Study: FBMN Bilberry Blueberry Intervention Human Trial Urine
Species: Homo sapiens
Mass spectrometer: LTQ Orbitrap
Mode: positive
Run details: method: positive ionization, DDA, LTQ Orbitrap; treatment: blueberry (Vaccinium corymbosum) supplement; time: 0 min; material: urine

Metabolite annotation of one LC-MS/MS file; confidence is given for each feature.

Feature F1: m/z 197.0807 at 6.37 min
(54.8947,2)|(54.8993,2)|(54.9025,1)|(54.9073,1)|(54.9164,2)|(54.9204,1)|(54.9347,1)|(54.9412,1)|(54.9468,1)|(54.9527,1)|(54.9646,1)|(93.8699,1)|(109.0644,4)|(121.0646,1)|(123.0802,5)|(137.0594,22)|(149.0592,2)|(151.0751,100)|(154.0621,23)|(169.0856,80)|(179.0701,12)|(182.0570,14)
C10H13O4+; most likely C10H12O4 as [M+H]+. No structure assigned.
Structure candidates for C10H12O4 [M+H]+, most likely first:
2,6-dimethoxy-3,5-dimethylcyclohexa-2,5-diene-1,4-dione, COC1=C(C)C(=O)C(C)=C(OC)C1=O (7%)
Aurantiogliocladin, COC1=C(OC)C(=O)C(C)=C(C)C1=O (5%)
4,5-dimethoxy-3,6-dimethylcyclohexa-3,5-diene-1,2-dione, COC1=C(C)C(=O)C(=O)C(C)=C1OC (4%)
none of these (84%)
Fragment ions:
182.0570 C9H10O4+•
179.0701 C10H11O3+ loss of H2O
169.0856 C9H13O3+ loss of CO
154.0621 C8H10O3+•
151.0751 C9H11O2+ loss of CH2O2
137.0594 C8H9O2+ loss of C2H4O2
123.0802 C8H11O+ loss of C2H2O3
109.0644 C7H9O+ loss of C3H4O3

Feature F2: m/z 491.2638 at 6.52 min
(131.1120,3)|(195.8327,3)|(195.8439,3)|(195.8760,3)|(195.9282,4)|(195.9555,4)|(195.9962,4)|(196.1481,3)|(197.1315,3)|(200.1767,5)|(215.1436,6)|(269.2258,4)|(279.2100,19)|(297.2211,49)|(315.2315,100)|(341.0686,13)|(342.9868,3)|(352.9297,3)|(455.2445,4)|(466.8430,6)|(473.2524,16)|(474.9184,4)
The ion is C27H39O8+.
Fragment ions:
473.2524 C27H37O7+ loss of H2O
315.2315 C21H31O2+
297.2211 C21H29O+
279.2100 C21H27+
269.2258 C20H29+

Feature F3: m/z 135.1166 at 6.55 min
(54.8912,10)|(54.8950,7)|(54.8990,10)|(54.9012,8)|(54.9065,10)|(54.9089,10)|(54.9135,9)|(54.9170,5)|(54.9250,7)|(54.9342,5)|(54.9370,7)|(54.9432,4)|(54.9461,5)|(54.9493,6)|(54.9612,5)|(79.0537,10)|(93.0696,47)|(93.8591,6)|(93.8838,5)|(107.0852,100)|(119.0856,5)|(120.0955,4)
The ion is C10H15+.
Fragment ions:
119.0856 C9H11+ loss of CH4
107.0852 C8H11+ loss of C2H4
93.0696 C7H9+ loss of C3H6
79.0537 C6H7+ loss of C4H8
